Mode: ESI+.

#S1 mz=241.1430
(71.050,23) (C4H7O+ loss of C9H14O3)
(95.049,11) (C6H7O+ loss of C7H14O3)
(99.044,100) (C5H7O2+ loss of C8H14O2)
(109.065,10) (C7H9O+ loss of C6H12O3)
(123.081,14) (C8H11O+ loss of C5H10O3)
(127.075,10) (C7H11O2+ loss of C6H10O2)
(135.044,38)
(135.081,10) (C9H11O+ loss of C4H10O3)
(163.112,11) (C11H15O+ loss of C2H6O3)
(179.070,16) (C10H11O3+ loss of C3H10O)
(205.122,15) (C13H17O2+ loss of 2 H2O)
(223.028,27)
(223.132,21) (C13H19O3+ loss of H2O)
(241.142,49) (C13H21O4+ (precursor))
Interpretation: Composition C13H21O4+; not identified further. It comes off at 2.4 min.
Candidates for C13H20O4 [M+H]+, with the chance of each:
tridecane-2,5,8,11-tetrone, CCC(=O)CCC(=O)CCC(=O)CCC(C)=O: 0.10
tridecane-2,5,8,12-tetrone, CC(=O)CCCC(=O)CCC(=O)CCC(C)=O: 0.06
tridecane-2,5,9,12-tetrone, CC(=O)CCC(=O)CCCC(=O)CCC(C)=O: 0.06
not listed: 0.78

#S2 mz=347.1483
(121.065,23) (C8H9O+)
(137.060,87) (C8H9O2+)
(147.044,51) (C9H7O2+)
(149.060,59) (C9H9O2+ loss of C10H14O4)
(153.055,20) (C8H9O3+ loss of C11H14O3)
(167.034,24) (C8H7O4+ loss of C11H16O2)
(167.070,90) (C9H11O3+ loss of C10H12O3)
(175.075,100) (C11H11O2+ loss of C8H12O4)
(179.070,19) (C10H11O3+ loss of C9H12O3)
(181.086,73) (C10H13O3+ loss of C9H10O3)
(193.050,26) (C10H9O4+ loss of C9H14O2)
(207.065,42) (C11H11O4+ loss of C8H12O2)
(299.091,21) (C17H15O5+ loss of C2H8O)
(301.106,29) (C17H17O5+ loss of C2H6O)
Interpretation: Ion C19H23O6+, likely [M+H]+ of C19H22O6; structure open. It comes off at 2.4 min.

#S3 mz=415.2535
(87.044,5) (C4H7O2+)
(89.060,100) (C4H9O2+)
(133.086,55) (C6H13O3+)
(177.112,11) (C8H17O4+)
(415.256,2) (C18H39O10+ (precursor))
Interpretation: Composition C18H39O10+; not identified further. Likely class: Organooxygen compounds. It comes off at 2.5 min.

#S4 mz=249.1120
(129.070,8) (C10H9+ loss of C4H8O4)
(131.086,11) (C10H11+ loss of C4H6O4)
(157.065,5) (C11H9O+ loss of C3H8O3)
(159.081,24) (C11H11O+ loss of C3H6O3)
(161.096,7) (C11H13O+ loss of C3H4O3)
(171.080,6) (C12H11O+ loss of C2H6O3)
(187.075,20) (C12H11O2+ loss of C2H6O2)
(189.091,10) (C12H13O2+ loss of C2H4O2)
(199.075,3) (C13H11O2+ loss of CH6O2)
(204.078,11) (C12H12O3+•)
(216.078,3) (C13H12O3+•)
(221.117,3) (C13H17O3+ loss of CO)
(231.102,7) (C14H15O3+ loss of H2O)
(249.112,100) (C14H17O4+ (precursor))
Interpretation: Composition C14H17O4+; not identified further. It comes off at 2.6 min.

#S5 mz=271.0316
(68.050,3)
(92.049,15) (C6H6N+ (piece *c1ccc(N)cc1))
(108.044,32) (C6H6NO+ loss of C3H5N3OS2)
(110.060,3) (C6H8NO+ loss of C3H3N3OS2)
(116.028,3) (C3H6N3S+ loss of C6H5NO2S)
(156.011,100) (C6H6NO2S+ (piece *S(=O)(=O)c1ccc(N)cc1))
(271.032,11) (C9H11N4O2S2+ (precursor))
Interpretation: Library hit: sulfamethizole; C9H10N4O2S2; [M+H]+; Cc1nnc(NS(=O)(=O)c2ccc(N)cc2)s1. (Benzenoids / Benzene and substituted derivatives). It comes off at 2.2 min.

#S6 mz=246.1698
(71.050,8) (C4H7O+ loss of C8H17NO3)
(81.070,6) (C6H9+ loss of C6H15NO4)
(95.086,20) (C7H11+ loss of C5H13NO4)
(121.065,5) (C8H9O+ loss of C4H15NO3)
(123.080,10) (C8H11O+ loss of C4H13NO3)
(125.060,26) (C7H9O2+ loss of C5H15NO2)
(147.117,5) (C11H15+ loss of CH9NO4)
(165.127,11) (C11H17O+ loss of CH7NO3)
(175.112,6) (C12H15O+ loss of H9NO3)
(182.154,7) (C11H20NO+ loss of CH2O2 + H2O)
(183.139,7) (C11H19O2+ loss of CH5NO2)
(193.122,40) (C12H17O2+ loss of 2 H2O + NH3)
(200.164,5) (C11H22NO2+ loss of CH2O2)
(211.133,100) (C12H19O3+ loss of H2O + NH3)
Interpretation: Composition C12H24NO4+; not identified further. It comes off at 2.6 min.

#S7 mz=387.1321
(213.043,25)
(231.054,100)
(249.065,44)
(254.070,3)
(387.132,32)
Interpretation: No confident match or formula. It comes off at 2.5 min.

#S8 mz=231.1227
(55.055,16) (C4H7+ loss of C7H12O5)
(57.034,12) (C3H5O+ loss of C8H14O4)
(69.070,14) (C5H9+ loss of C6H10O5)
(72.081,8)
(83.086,100) (C6H11+ loss of C5H8O5)
(93.070,5) (C7H9+ loss of C4H10O5)
(111.081,57) (C7H11O+ loss of C4H8O4)
(129.091,11) (C7H13O2+ loss of C4H6O3)
(139.075,9) (C8H11O2+ loss of C3H8O3)
(153.018,6)
(157.086,25) (C8H13O3+ loss of C3H6O2)
(175.097,76) (C8H15O4+ loss of C3H4O)
(213.043,23)
(231.123,48) (C11H19O5+ (precursor))
Interpretation: Composition C11H19O5+; not identified further. It comes off at 2.5 min.
Candidates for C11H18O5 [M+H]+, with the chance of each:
8-(oxiran-2-ylmethoxy)-8-oxooctanoic acid, O=C(O)CCCCCCC(=O)OCC1CO1: 0.24
O=C1CCCCCCC(=O)OC(CO)CO1 (in silico): 0.03
not listed: 0.73

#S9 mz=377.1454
(57.034,8) (C3H5O+)
(61.029,3) (C2H5O2+)
(69.034,12) (C4H5O+)
(71.049,3) (C4H7O+)
(75.044,3) (C3H7O2+)
(81.034,4) (C5H5O+)
(99.044,8) (C5H7O2+)
(117.054,3) (C5H9O3+)
(172.087,8) (C10H10N3+)
(200.082,3) (C11H10N3O+ loss of C6H11NO5)
(216.077,6) (C11H10N3O2+ loss of C6H11NO4)
(243.088,95) (C12H11N4O2+ (piece *n1c2nc(=O)[nH]c(=O)c-2nc2cc(C)c(C)cc21))
(359.135,5) (C17H19N4O5+ loss of H2O)
(377.145,100) (C17H21N4O6+ (precursor))
Interpretation: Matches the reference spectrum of Riboflavin. Formula C17H20N4O6, ion [M+H]+, structure Cc1cc2nc3c(=O)[nH]c(=O)nc-3n(CC(O)C(O)C(O)CO)c2cc1C. Belongs to Organoheterocyclic compounds / Pteridines and derivatives. It comes off at 2.3 min.

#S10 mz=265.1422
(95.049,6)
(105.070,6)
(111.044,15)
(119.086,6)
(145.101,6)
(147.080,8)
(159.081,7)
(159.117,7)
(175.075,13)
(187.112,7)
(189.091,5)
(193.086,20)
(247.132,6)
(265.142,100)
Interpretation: Unassigned. It comes off at 2.7 min.

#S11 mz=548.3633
(73.065,2)
(87.044,10) (C4H7O2+)
(89.060,100) (C4H9O2+)
(103.039,4)
(107.070,3)
(131.071,4)
(133.086,67) (C6H13O3+)
(175.097,3)
(177.112,26) (C8H17O4+)
(221.138,4)
(283.175,2)
(503.306,10) (C22H47O12+ loss of C2H7N)
(548.362,6) (C24H54NO12+ (precursor))
Interpretation: Ion C24H54NO12+, likely [M+NH4]+ of C24H50O12; structure open. Likely class: Organooxygen compounds. It comes off at 2.7 min.
Candidates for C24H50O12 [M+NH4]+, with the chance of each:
CCOCCOCCOCCOCCOCCOCCOCCOCCOCCOCCOCCO (in silico): 0.13
not listed: 0.87

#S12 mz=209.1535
(71.049,62) (C4H7O+ loss of C9H14O)
(93.070,29) (C7H9+ loss of C6H12O2)
(99.044,70) (C5H7O2+ loss of C8H14)
(99.081,31) (C6H11O+ loss of C7H10O)
(107.086,35) (C8H11+ loss of C5H10O2)
(109.101,26) (C8H13+ loss of C5H8O2)
(121.101,25) (C9H13+ loss of C4H8O2)
(123.080,88) (C8H11O+ loss of C5H10O)
(133.101,56) (C10H13+ loss of C3H8O2)
(149.133,24) (C11H17+ loss of C2H4O2)
(151.112,100) (C10H15O+ loss of C3H6O)
(173.133,33) (C13H17+ loss of 2 H2O)
(191.143,40) (C13H19O+ loss of H2O)
(209.154,93) (C13H21O2+ (precursor))
Interpretation: Ion C13H21O2+, likely [M+H]+ of C13H20O2; structure open. It comes off at 2.4 min.
Candidates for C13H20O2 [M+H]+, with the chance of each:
CC(=O)C=CC12OC1(C)CCCC2(C)C: 0.16
3,5,5-trimethyl-4-(3-oxobutyl)cyclohex-2-en-1-one, CC(=O)CCC1C(C)=CC(=O)CC1(C)C: 0.09
not listed: 0.75

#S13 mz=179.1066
(79.054,4)
(91.054,17) (C7H7+ loss of C4H8O2)
(93.070,4) (C7H9+ loss of C4H6O2)
(105.034,11) (C7H5O+ loss of C4H10O)
(105.070,8) (C8H9+ loss of C3H6O2)
(107.086,6) (C8H11+ loss of C3H4O2)
(117.070,5) (C9H9+ loss of C2H6O2)
(119.086,100) (C9H11+ loss of C2H4O2)
(123.044,4)
(133.101,57) (C10H13+ loss of CH2O2)
(137.096,14) (C9H13O+ loss of C2H2O)
(151.112,3)
(161.096,23) (C11H13O+ loss of H2O)
(179.107,43) (C11H15O2+ (precursor))
Interpretation: Composition C11H15O2+; not identified further. It comes off at 2.5 min.

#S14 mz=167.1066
(71.049,5) (C4H7O+ loss of C6H8O)
(79.054,11) (C6H7+ loss of C4H8O2)
(81.070,11) (C6H9+ loss of C4H6O2)
(84.960,7)
(93.070,15) (C7H9+ loss of C3H6O2)
(97.065,5) (C6H9O+ loss of C4H6O)
(105.070,7) (C8H9+ loss of C2H6O2)
(107.086,100) (C8H11+ loss of C2H4O2)
(109.065,38) (C7H9O+ loss of C3H6O)
(121.101,33) (C9H13+ loss of CH2O2)
(125.096,6) (C8H13O+ loss of C2H2O)
(131.086,9) (C10H11+ loss of 2 H2O)
(149.096,87) (C10H13O+ loss of H2O)
(167.107,72) (C10H15O2+ (precursor))
Interpretation: Composition C10H15O2+; not identified further. It comes off at 2.5 min.

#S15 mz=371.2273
(87.044,4) (C4H7O2+)
(89.060,100) (C4H9O2+)
(133.086,52) (C6H13O3+)
(177.112,11) (C8H17O4+ loss of C8H18O5)
(371.229,3) (C16H35O9+ (precursor))
Interpretation: Composition C16H35O9+; not identified further. Likely class: Organooxygen compounds. It comes off at 2.3 min.

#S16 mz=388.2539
(84.081,3)
(87.044,11) (C4H7O2+)
(89.060,100) (C4H9O2+ (piece *CCOCCO))
(105.985,3)
(107.070,3)
(133.086,72) (C6H13O3+ (piece *CCOCCOCCO))
(177.112,24) (C8H17O4+ (piece *CCOCCOCCOCCO))
(221.140,3)
(327.199,3)
(369.332,3)
(371.227,23) (C16H35O9+ loss of NH3)
Interpretation: C16H34O9, seen as [M+NH4]+; assigned to Octaethylene glycol, OCCOCCOCCOCCOCCOCCOCCOCCO. Likely class: Organooxygen compounds. It comes off at 2.4 min.
Candidates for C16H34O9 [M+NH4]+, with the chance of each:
Octaethylene glycol, OCCOCCOCCOCCOCCOCCOCCOCCO: 0.90
not listed: 0.10

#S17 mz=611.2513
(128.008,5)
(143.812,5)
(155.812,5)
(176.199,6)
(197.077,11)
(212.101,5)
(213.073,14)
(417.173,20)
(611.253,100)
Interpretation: No confident match or formula. It comes off at 2.3 min.

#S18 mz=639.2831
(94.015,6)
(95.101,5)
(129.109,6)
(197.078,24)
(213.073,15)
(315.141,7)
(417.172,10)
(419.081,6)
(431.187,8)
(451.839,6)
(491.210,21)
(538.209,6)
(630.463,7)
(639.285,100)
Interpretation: Unknown. It comes off at 2.4 min.

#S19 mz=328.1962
(70.065,9)
(73.029,73) (C3H5O2+)
(86.097,3)
(89.060,100) (C4H9O2+)
(101.034,4)
(132.065,15)
(133.086,56) (C6H13O3+ loss of C7H17NO5)
(169.133,4)
(177.112,14) (C8H17O4+ loss of C5H13NO4)
(195.123,3)
(215.138,5)
(239.150,3)
(283.175,37) (C12H27O7+ loss of CH3NO)
(311.171,10) (C13H27O8+ loss of NH3)
Interpretation: Composition C13H30NO8+; not identified further. Likely class: Carboxylic acids and derivatives. It comes off at 2.2 min.

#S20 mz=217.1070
(55.055,9) (C4H7+ loss of C6H10O5)
(83.049,16) (C5H7O+ loss of C5H10O4)
(83.086,6) (C6H11+ loss of C4H6O5)
(85.065,5) (C5H9O+ loss of C5H8O4)
(87.044,5) (C4H7O2+ loss of C6H10O3)
(89.060,7) (C4H9O2+ loss of C6H8O3)
(101.060,11) (C5H9O2+ loss of C5H8O3)
(111.044,46) (C6H7O2+ loss of C4H10O3)
(127.075,6) (C7H11O2+ loss of C3H6O3)
(129.055,15) (C6H9O3+ loss of C4H8O2)
(155.070,100) (C8H11O3+ loss of C2H6O2)
(173.081,46) (C8H13O4+ loss of C2H4O)
(199.096,6) (C10H15O4+ loss of H2O)
(217.107,61) (C10H17O5+ (precursor))
Interpretation: Composition C10H17O5+; not identified further. It comes off at 2.5 min.

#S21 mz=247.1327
(95.049,35) (C6H7O+ loss of C9H12O2)
(105.070,40) (C8H9+ loss of C7H10O3)
(119.086,32) (C9H11+ loss of C6H8O3)
(123.080,37) (C8H11O+ loss of C7H8O2)
(145.101,30) (C11H13+ loss of C4H6O3)
(157.101,31) (C12H13+ loss of C3H6O3)
(159.081,26) (C11H11O+ loss of C4H8O2)
(159.117,28) (C12H15+ loss of C3H4O3)
(187.112,35) (C13H15O+ loss of C2H4O2)
(199.112,30) (C14H15O+ loss of CH4O2)
(201.127,36) (C14H17O+ loss of CH2O2)
(211.112,25) (C15H15O+ loss of 2 H2O)
(229.122,44) (C15H17O2+ loss of H2O)
(247.133,100) (C15H19O3+ (precursor))
Interpretation: Composition C15H19O3+; not identified further. Likely class: Prenol lipids. It comes off at 2.2 min.

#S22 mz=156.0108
(65.039,22) (C5H5+ loss of CHNO2S)
(68.050,21) (C4H6N+ loss of C2O2S)
(78.034,3)
(79.018,3)
(80.050,2)
(92.050,69) (C6H6N+ (piece *c1ccc(N)cc1))
(96.045,3)
(96.053,3)
(108.044,100) (C6H6NO+ loss of OS)
(110.060,41)
(120.056,3)
(156.011,8) (C6H6NO2S+ (precursor))
Interpretation: C6H7NO3S, seen as [M+H-H2O]+; assigned to Sulfanilic acid, Nc1ccc(S(=O)(=O)O)cc1. Likely class: Benzene and substituted derivatives. It comes off at 2.3 min.
Candidates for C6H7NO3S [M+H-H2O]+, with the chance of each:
Sulfanilic acid, Nc1ccc(S(=O)(=O)O)cc1: 0.99
not listed: 0.01

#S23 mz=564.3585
(87.044,10) (C4H7O2+)
(89.060,100) (C4H9O2+ (piece *CCOCCO))
(107.070,2)
(131.070,3) (C6H11O3+)
(133.086,58) (C6H13O3+ (piece *CCOCCOCCO))
(177.112,15) (C8H17O4+ (piece *CCOCCOCCOCCO))
(221.138,2) (C10H21O5+ (piece *CCOCCOCCOCCOCCO))
(547.332,2) (C24H51O13+ loss of NH3)
Interpretation: [M+NH4]+ of dodecaethylene glycol (C24H50O13); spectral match. OCCOCCOCCOCCOCCOCCOCCOCCOCCOCCOCCOCCO. (Organooxygen compounds). It comes off at 2.7 min.

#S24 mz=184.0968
(96.081,4)
(99.044,2)
(100.047,2)
(110.060,19) (C6H8NO+ loss of C3H6O2)
(122.096,6) (C8H12N+ loss of CH2O3)
(124.076,100) (C7H10NO+ loss of C2H4O2)
(138.091,27) (C8H12NO+ loss of CH2O2)
(166.086,31) (C9H12NO2+ loss of H2O)
(184.097,74) (C9H14NO3+ (precursor))
Interpretation: Composition C9H14NO3+; not identified further. May be an in-source fragment. It comes off at 2.2 min.

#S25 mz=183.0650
(67.055,2) (C5H7+ loss of C4H4O4)
(95.049,68) (C6H7O+ loss of C3H4O3)
(105.045,3)
(123.044,100) (C7H7O2+ loss of C2H4O2)
(140.047,27) (C7H8O3+•)
(155.070,35) (C8H11O3+ loss of CO)
(183.065,9) (C9H11O4+ (precursor))
Interpretation: Level 2: Syringaldehyde | C9H10O4 | [M+H]+ | O=Cc1cc(OC)c(O)c(OC)c1. It comes off at 2.4 min.

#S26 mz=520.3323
(87.044,9) (C4H7O2+)
(89.060,100) (C4H9O2+ (piece *CCOCCO))
(131.070,3) (C6H11O3+)
(133.086,61) (C6H13O3+ (piece *CCOCCOCCO))
(177.112,17) (C8H17O4+ (piece *CCOCCOCCOCCO))
(221.138,3) (C10H21O5+ (piece *CCOCCOCCOCCOCCO))
(503.306,5) (C22H47O12+ loss of NH3)
Interpretation: [M+NH4]+, C22H46O12, OCCOCCOCCOCCOCCOCCOCCOCCOCCOCCOCCO, undecaethylene glycol [level 2]. (Organooxygen compounds). It comes off at 2.6 min.

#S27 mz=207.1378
(69.034,9) (C4H5O+ loss of C9H14O)
(71.050,7) (C4H7O+ loss of C9H12O)
(99.044,10) (C5H7O2+ loss of C8H12)
(107.086,10) (C8H11+ loss of C5H8O2)
(119.086,8) (C9H11+ loss of C4H8O2)
(121.101,7) (C9H13+ loss of C4H6O2)
(123.080,11) (C8H11O+ loss of C5H8O)
(147.080,7) (C10H11O+ loss of C3H8O)
(147.117,11) (C11H15+ loss of C2H4O2)
(149.096,59) (C10H13O+ loss of C3H6O)
(161.133,7) (C12H17+ loss of CH2O2)
(165.127,10) (C11H17O+ loss of C2H2O)
(189.127,16) (C13H17O+ loss of H2O)
(207.138,100) (C13H19O2+ (precursor))
Interpretation: Ion C13H19O2+, likely [M+H]+ of C13H18O2; structure open. It comes off at 2.5 min.
Candidates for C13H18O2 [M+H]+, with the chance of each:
4-Oxo-b-ionone, CC(=O)C=CC1=C(C)C(=O)CCC1(C)C: 0.07
CC1=CCC2(O1)C(C)=CC(=O)CC2(C)C: 0.06
3,5,5-trimethyl-4-[(E)-3-oxobut-1-enyl]cyclohex-3-en-1-one, CC(=O)C=CC1=C(C)CC(=O)CC1(C)C: 0.05
not listed: 0.82

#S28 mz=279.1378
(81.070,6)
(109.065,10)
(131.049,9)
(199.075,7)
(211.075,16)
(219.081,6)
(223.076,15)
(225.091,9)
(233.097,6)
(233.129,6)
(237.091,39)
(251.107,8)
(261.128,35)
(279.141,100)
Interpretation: Unassigned. It comes off at 2.7 min.

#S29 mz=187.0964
(79.055,12) (C6H7+ loss of C3H8O4)
(81.070,23) (C6H9+ loss of C3H6O4)
(95.086,37) (C7H11+ loss of C2H4O4)
(105.070,13) (C8H9+ loss of CH6O4)
(111.044,7) (C6H7O2+ loss of C3H8O2)
(123.080,100) (C8H11O+ loss of CH2O2 + H2O)
(141.091,16) (C8H13O2+ loss of CH2O2)
(143.054,4)
(145.101,5)
(151.075,18) (C9H11O2+ loss of 2 H2O)
(159.080,7)
(159.116,4)
(169.086,8) (C9H13O3+ loss of H2O)
(187.099,12)
Interpretation: Ion C9H15O4+, likely [M+H]+ of C9H14O4; structure open. It comes off at 2.2 min.

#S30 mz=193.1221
(91.054,9) (C7H7+ loss of C5H10O2)
(105.070,14) (C8H9+ loss of C4H8O2)
(107.086,5) (C8H11+ loss of C4H6O2)
(119.085,6) (C9H11+ loss of C3H6O2)
(131.086,7) (C10H11+ loss of C2H6O2)
(133.065,7) (C9H9O+ loss of C3H8O)
(133.101,100) (C10H13+ loss of C2H4O2)
(135.080,6) (C9H11O+ loss of C3H6O)
(147.117,15) (C11H15+ loss of CH2O2)
(151.112,6) (C10H15O+ loss of C2H2O)
(161.060,9)
(165.127,8) (C11H17O+ loss of CO)
(175.112,14) (C12H15O+ loss of H2O)
(193.122,39) (C12H17O2+ (precursor))
Interpretation: Composition C12H17O2+; not identified further. It comes off at 2.3 min.

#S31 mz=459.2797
(87.044,6) (C4H7O2+)
(89.060,100) (C4H9O2+)
(107.070,2)
(131.070,2)
(133.086,49) (C6H13O3+)
(177.112,11) (C8H17O4+)
Interpretation: Composition C20H43O11+; not identified further. Likely class: Organooxygen compounds. It comes off at 2.6 min.

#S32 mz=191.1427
(105.070,33) (C8H9+ loss of C5H10O)
(107.086,28) (C8H11+ loss of C5H8O)
(119.086,17) (C9H11+ loss of C4H8O)
(121.101,19) (C9H13+ loss of C4H6O)
(131.086,50) (C10H11+ loss of C3H8O)
(133.101,93) (C10H13+ loss of C3H6O)
(135.080,39) (C9H11O+ loss of C4H8)
(145.101,37) (C11H13+ loss of C2H6O)
(147.044,15)
(147.117,24) (C11H15+ loss of C2H4O)
(149.096,15) (C10H13O+ loss of C3H6)
(149.133,28) (C11H17+ loss of C2H2O)
(173.133,64) (C13H17+ loss of H2O)
(191.143,100) (C13H19O+ (precursor))
Interpretation: Composition C13H19O+; not identified further. It comes off at 2.4 min.

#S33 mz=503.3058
(73.065,2)
(87.044,9) (C4H7O2+)
(89.060,100) (C4H9O2+ (piece *CCOCCO))
(107.070,2) (C4H11O3+ (piece *OCCOCCO))
(131.070,3) (C6H11O3+)
(133.086,55) (C6H13O3+ (piece *CCOCCOCCO))
(177.112,10) (C8H17O4+ (piece *CCOCCOCCOCCO))
Interpretation: Putatively undecaethylene glycol (C22H46O12, [M+H]+): OCCOCCOCCOCCOCCOCCOCCOCCOCCOCCOCCO. Class: Organooxygen compounds. It comes off at 2.7 min.

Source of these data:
Species: Homo sapiens
MS platform: Q Exactive
Extract: ethanol-water (9:1)
Clinical group: Staphylococcus aureus device infection
Treatment: bacteriophage therapy with antibiotics
Method: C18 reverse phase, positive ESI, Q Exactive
Time: day 20
Material: feces swab
Dataset: Bacteriophage
Tags: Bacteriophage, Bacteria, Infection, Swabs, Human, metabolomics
